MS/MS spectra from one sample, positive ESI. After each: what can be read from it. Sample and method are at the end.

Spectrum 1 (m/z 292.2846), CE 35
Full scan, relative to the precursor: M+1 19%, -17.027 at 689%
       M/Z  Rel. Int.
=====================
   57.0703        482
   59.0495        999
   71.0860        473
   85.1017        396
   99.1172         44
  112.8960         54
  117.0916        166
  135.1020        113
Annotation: Likely formula C16H34O3 ([M+NH4]+, ion C16H38NO3+). It comes off at 0.5 min.
Fragment ions: 135.1020 C6H15O3+; 117.0916 C6H13O2+; 99.1172 C7H15+; 85.1017 C6H13+; 71.0860 C5H11+; 59.0495 C3H7O+; 57.0703 C4H9+

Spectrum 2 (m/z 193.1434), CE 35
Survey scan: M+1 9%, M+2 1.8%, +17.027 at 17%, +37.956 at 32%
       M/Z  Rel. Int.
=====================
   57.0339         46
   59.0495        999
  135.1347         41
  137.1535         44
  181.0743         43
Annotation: Likely formula C9H20O4 ([M+H]+, ion C9H21O4+). It comes off at 0.5 min.
Candidates for C9H20O4 [M+H]+, with the chance of each: 2-[2-(2-hydroxypropoxy)propoxy]propan-1-ol, CC(O)COC(C)COC(C)CO: 0.19; 1-[2-(2-hydroxypropoxy)propoxy]propan-2-ol, CC(O)COCC(C)OCC(C)O: 0.10; 3-[3-(3-hydroxypropoxy)propoxy]propan-1-ol, OCCCOCCCOCCCO: 0.07; something else: 0.64
Fragment ions: 59.0495 C3H7O+; 57.0339 C3H5O+

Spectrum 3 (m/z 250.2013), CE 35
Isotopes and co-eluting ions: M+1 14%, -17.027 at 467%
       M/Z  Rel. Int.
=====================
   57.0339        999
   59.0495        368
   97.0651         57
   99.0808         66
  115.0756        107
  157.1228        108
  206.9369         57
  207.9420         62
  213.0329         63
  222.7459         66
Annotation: Tentative composition C12H28NO4+. It comes off at 0.5 min.
Fragment ions: 157.1228 C9H17O2+ (loss of C3H11NO2); 115.0756 C6H11O2+; 99.0808 C6H11O+; 97.0651 C6H9O+; 59.0495 C3H7O+; 57.0339 C3H5O+

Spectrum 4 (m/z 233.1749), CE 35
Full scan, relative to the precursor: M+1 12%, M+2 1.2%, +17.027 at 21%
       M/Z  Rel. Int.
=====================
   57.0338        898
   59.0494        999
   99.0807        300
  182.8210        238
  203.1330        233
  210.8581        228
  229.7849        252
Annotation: The ion is C12H25O4+. It comes off at 0.5 min.
Fragment ions: 99.0807 C6H11O+; 59.0494 C3H7O+; 57.0338 C3H5O+

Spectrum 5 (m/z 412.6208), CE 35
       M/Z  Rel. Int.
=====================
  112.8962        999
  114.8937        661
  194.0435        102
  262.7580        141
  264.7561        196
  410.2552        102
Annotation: No annotation. It comes off at 0.5 min.

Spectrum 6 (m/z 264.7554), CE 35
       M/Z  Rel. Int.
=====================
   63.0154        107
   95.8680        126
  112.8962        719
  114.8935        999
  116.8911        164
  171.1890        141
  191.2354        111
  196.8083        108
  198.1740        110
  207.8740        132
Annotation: Unassigned. It comes off at 0.5 min.

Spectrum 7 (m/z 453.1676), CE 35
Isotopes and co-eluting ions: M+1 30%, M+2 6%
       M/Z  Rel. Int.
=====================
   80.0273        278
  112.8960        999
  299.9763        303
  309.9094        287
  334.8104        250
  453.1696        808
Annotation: No confident match or formula. It comes off at 0.5 min.

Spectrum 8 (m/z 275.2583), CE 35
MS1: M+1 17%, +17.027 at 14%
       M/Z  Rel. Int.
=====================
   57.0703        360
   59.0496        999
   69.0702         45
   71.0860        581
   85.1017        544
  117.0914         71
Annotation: Likely formula C16H34O3 ([M+H]+, ion C16H35O3+). It comes off at 0.5 min.
Candidates for C16H34O3 [M+H]+, with the chance of each: 1-(1-decoxypropan-2-yloxy)propan-2-ol, CCCCCCCCCCOCC(C)OCC(C)O: 0.11; CC(C)CCCC(C)CCOCC(C)OCC(C)O (in silico): 0.08; something else: 0.81
Fragment ions: 117.0914 C6H13O2+; 85.1017 C6H13+; 71.0860 C5H11+; 69.0702 C5H9+; 59.0496 C3H7O+; 57.0703 C4H9+

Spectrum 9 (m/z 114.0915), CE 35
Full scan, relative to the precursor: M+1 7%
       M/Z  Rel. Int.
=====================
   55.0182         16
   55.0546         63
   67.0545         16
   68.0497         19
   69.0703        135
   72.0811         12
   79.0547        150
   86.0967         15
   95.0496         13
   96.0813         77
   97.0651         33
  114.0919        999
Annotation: The ion is C6H12NO+. It comes off at 0.6 min.
Fragment ions: 114.0919 C6H12NO+ (precursor); 97.0651 C6H9O+ (loss of NH3); 96.0813 C6H10N+ (loss of H2O); 86.0967 C5H12N+ (loss of CO); 79.0547 C6H7+ (loss of H2O + NH3); 72.0811 C4H10N+ (loss of C2H2O); 69.0703 C5H9+ (loss of CH3NO); 68.0497 C4H6N+ (loss of C2H6O); 67.0545 C5H7+ (loss of CH5NO); 55.0546 C4H7+ (loss of C2H5NO); 55.0182 C3H3O+ (loss of C3H9N)

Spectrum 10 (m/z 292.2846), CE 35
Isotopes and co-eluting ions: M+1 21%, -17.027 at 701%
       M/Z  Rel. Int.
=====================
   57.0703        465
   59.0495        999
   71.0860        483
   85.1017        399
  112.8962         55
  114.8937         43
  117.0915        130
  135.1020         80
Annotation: Likely formula C16H34O3 ([M+NH4]+, ion C16H38NO3+). It comes off at 0.6 min.
Fragment ions: 135.1020 C6H15O3+; 117.0915 C6H13O2+; 85.1017 C6H13+; 71.0860 C5H11+; 59.0495 C3H7O+; 57.0703 C4H9+

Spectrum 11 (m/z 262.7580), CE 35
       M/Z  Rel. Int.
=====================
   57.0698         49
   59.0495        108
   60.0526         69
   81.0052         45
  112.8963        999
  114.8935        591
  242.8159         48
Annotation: Unknown. It comes off at 0.6 min.

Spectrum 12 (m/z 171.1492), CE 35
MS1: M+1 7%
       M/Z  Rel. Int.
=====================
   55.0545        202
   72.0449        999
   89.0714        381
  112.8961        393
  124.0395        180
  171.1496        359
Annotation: Likely formula C9H18N2O ([M+H]+, ion C9H19N2O+). It comes off at 0.6 min.
Candidates for C9H18N2O [M+H]+, with the chance of each: 3-Cyclohexyl-1,1-dimethylurea, CN(C)C(=O)NC1CCCCC1: 0.20; something else: 0.80
Fragment ions: 171.1496 C9H19N2O+ (precursor); 89.0714 C3H9N2O+ (loss of C6H10); 72.0449 C3H6NO+ (loss of C6H13N); 55.0545 C4H7+

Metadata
Organism or sample type: Vibrio cholerae
Mass spectrometer: Thermo Fusion Orbitrap
Study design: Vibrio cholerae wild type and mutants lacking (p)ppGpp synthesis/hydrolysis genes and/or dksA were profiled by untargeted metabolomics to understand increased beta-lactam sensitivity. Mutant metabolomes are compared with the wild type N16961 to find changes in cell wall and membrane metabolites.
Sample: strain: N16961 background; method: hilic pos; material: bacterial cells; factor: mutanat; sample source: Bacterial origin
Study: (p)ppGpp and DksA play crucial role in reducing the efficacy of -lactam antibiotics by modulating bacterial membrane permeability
